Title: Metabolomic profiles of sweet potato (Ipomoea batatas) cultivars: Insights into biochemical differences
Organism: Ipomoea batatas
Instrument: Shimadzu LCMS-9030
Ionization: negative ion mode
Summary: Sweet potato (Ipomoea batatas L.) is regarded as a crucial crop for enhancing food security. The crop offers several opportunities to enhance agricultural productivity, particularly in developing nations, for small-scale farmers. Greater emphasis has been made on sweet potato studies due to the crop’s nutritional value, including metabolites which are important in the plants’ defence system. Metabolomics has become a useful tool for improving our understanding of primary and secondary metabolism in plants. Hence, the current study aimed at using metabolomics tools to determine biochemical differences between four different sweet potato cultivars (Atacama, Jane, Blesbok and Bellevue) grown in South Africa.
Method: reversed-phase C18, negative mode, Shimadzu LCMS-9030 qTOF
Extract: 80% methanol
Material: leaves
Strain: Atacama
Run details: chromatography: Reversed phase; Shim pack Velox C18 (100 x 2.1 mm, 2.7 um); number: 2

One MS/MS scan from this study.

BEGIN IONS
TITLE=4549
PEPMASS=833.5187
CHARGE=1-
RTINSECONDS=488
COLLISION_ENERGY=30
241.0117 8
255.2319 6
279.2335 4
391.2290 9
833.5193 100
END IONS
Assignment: Ion C43H78O13P-, likely [M-H]- of C43H79O13P; structure open. Class: Glycerophospholipids. Confidence 0.99.
